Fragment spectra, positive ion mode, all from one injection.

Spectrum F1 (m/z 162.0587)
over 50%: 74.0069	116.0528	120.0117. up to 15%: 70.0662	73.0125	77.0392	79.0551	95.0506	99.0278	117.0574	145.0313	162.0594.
C6H12NO2S+; most likely C6H11NO2S as [M+H]+. No structure assigned. Likely class: Carboxylic acids and derivatives. Retention 20 s.
Structure candidates for C6H11NO2S [M+H]+, most likely first: S-allyl-L-cysteine, C=CCSCC(N)C(=O)O: 37% | other: 63%
Annotated peaks: 70.0662 C4H8N+ | 74.0069 C2H4NS+ | 77.0392 C6H5+ | 79.0551 C6H7+ | 116.0528 C5H10NS+ | 120.0117 C3H6NO2S+ | 145.0313 C6H9O2S+ | 162.0594 C6H12NO2S+ (precursor)

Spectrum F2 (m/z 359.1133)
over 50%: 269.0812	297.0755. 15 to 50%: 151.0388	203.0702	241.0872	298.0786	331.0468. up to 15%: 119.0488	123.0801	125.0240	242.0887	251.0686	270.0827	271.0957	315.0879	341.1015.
C19H19O7+; most likely C19H18O7 as [M+H]+. No structure assigned. Retention 253 s.
Annotated peaks: 119.0488 C8H7O+ | 125.0240 C6H5O3+ | 151.0388 C8H7O3+ | 203.0702 C12H11O3+ | 241.0872 C15H13O3+ | 269.0812 C16H13O4+ | 297.0755 C17H13O5+ | 315.0879 C17H15O6+

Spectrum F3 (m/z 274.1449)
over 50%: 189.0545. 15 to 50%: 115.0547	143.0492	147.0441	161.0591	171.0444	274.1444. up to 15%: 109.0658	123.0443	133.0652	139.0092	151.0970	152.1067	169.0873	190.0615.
Ion formula C16H20NO3+; adduct and structure open. Retention 290 s.
Annotated peaks: 109.0658 C7H9O+ | 115.0547 C9H7+ | 133.0652 C9H9O+ | 143.0492 C10H7O+ | 147.0441 C9H7O2+ | 152.1067 C9H14NO+ | 169.0873 C9H13O3+ | 171.0444 C11H7O2+ | 189.0545 C11H9O3+ | 274.1444 C16H20NO3+ (precursor)

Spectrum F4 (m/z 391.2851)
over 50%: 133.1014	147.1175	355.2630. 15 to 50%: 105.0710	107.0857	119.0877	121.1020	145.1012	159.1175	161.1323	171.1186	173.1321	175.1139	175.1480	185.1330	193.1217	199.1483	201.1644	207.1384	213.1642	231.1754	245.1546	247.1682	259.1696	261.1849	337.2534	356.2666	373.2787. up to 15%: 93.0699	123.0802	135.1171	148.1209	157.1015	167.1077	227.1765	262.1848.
Ion formula C24H39O4+; adduct and structure open. Likely class: Steroids and steroid derivatives. Retention 311 s.
Annotated peaks: 93.0699 C7H9+ | 105.0710 C8H9+ | 107.0857 C8H11+ | 133.1014 C10H13+ | 135.1171 C10H15+ | 145.1012 C11H13+ | 147.1175 C11H15+ | 157.1015 C12H13+ | 159.1175 C12H15+ | 161.1323 C12H17+ | 167.1077 C10H15O2+ | 173.1321 C13H17+ | 175.1480 C13H19+ | 185.1330 C14H17+ | 199.1483 C15H19+ | 201.1644 C15H21+ | 207.1384 C13H19O2+ | 213.1642 C16H21+ | 231.1754 C16H23O+ | 245.1546 C16H21O2+ | 259.1696 C17H23O2+ | 261.1849 C17H25O2+ | 337.2534 C24H33O+ | 355.2630 C24H35O2+

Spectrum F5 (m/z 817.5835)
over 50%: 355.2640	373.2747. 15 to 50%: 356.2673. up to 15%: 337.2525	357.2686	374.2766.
Ion formula C48H81O10+; adduct and structure open. Likely class: Steroids and steroid derivatives. Retention 343 s.
Structure candidates for C24H40O5 [2M+H]+, most likely first: cholic acid, CC(CCC(=O)O)C1CCC2C3C(O)CC4CC(O)CCC4(C)C3CC(O)C12C: 30% | other: 70%
Annotated peaks: 337.2525 C24H33O+ | 355.2640 C24H35O2+ | 373.2747 C24H37O3+

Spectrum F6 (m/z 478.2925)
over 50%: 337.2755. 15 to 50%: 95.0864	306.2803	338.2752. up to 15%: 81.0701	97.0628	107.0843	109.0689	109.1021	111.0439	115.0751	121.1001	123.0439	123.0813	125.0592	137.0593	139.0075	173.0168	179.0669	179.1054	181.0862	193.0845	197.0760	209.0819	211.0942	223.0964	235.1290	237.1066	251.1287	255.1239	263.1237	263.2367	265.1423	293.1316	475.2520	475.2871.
[M+H]+ of LPE 18:2, C23H44NO7P (rule-based lipid annotation). Retention 405 s.
Annotated peaks: 81.0701 C6H9+ | 95.0864 C7H11+ | 109.1021 C8H13+ | 111.0439 C6H7O2+ | 115.0751 C6H11O2+ | 125.0592 C7H9O2+ | 223.0964 C12H15O4+ | 251.1287 C14H19O4+ | 263.2367 C18H31O+ | 306.2803 C20H36NO+ | 337.2755 C21H37O3+

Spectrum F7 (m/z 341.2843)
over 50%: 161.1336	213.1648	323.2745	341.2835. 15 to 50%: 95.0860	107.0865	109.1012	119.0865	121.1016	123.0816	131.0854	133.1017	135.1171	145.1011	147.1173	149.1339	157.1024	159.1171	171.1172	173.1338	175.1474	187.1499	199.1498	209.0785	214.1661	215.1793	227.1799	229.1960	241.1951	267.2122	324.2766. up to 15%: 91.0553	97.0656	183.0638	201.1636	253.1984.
Ion formula C24H37O+; adduct and structure open. Likely class: Steroids and steroid derivatives. Retention 445 s.
Structure candidates, most likely first: CC(CCC=O)C1CCC2C3CCC4CC(O)CCC4(C)C3=CCC12C as [M+H-H2O]+: 4% | CC(=O)CCCC1CCC2C3CC=C4CC(O)CCC4(C)C3CCC12C as [M+H-H2O]+: 3% | Lithocholic acid, CC(CCC(=O)O)C1CCC2C3CCC4CC(O)CCC4(C)C3CCC12C as [M+H-2H2O]+: 3% | other: 90%
Annotated peaks: 91.0553 C7H7+ | 95.0860 C7H11+ | 97.0656 C6H9O+ | 107.0865 C8H11+ | 109.1012 C8H13+ | 119.0865 C9H11+ | 131.0854 C10H11+ | 133.1017 C10H13+ | 135.1171 C10H15+ | 145.1011 C11H13+ | 147.1173 C11H15+ | 149.1339 C11H17+ | 157.1024 C12H13+ | 159.1171 C12H15+ | 161.1336 C12H17+ | 171.1172 C13H15+ | 173.1338 C13H17+ | 201.1636 C15H21+ | 213.1648 C16H21+ | 215.1793 C16H23+ | 227.1799 C17H23+ | 229.1960 C17H25+ | 241.1951 C18H25+ | 267.2122 C20H27+ | 323.2745 C24H35+ | 341.2835 C24H37O+ (precursor)

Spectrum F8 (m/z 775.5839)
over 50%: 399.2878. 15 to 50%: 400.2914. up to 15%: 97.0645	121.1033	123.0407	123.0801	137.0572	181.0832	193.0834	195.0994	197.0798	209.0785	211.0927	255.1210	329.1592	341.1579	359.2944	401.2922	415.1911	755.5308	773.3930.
Ion formula C48H80NaO6+; adduct and structure open. Retention 446 s.
Annotated peaks: 97.0645 C6H9O+ | 193.0834 C9H14NaO3+ | 399.2878 C24H40NaO3+

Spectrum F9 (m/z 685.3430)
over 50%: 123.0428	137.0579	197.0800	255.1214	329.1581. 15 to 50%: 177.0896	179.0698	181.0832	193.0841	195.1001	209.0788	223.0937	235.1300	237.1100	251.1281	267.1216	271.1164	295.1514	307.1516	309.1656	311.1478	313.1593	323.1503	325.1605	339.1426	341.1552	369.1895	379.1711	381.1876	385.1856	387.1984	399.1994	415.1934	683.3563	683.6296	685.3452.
Formula only (level 4): C37H42F2N8O3, [M+H]+. Retention 760 s.
Annotated peaks: 251.1281 C12H17N3O3+• | 267.1216 C10H15N6O3+ | 271.1164 C17H15F2N+• | 311.1478 C20H19F2N+• | 323.1503 C18H19N4O2+ | 329.1581 C18H19F2N4+ | 339.1426 C19H17F2N4+ | 369.1895 C21H23F2N4+ | 385.1856 C21H23F2N4O+ | 387.1984 C24H24FN4+ | 685.3452 C37H43F2N8O3+ (precursor)

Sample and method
Study organism: Homo sapiens
Acquired on: maXis
Study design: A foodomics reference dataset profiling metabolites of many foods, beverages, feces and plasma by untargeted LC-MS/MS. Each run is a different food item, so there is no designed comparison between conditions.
Sample metadata: method: C18 RP-UHPLC, positive polarity, Bruker maXis Impact; extract: ethanol
Title: CIAO C18-LC-MS/MS Positive Polarity
Keywords: fecal, plasma, food
MassIVE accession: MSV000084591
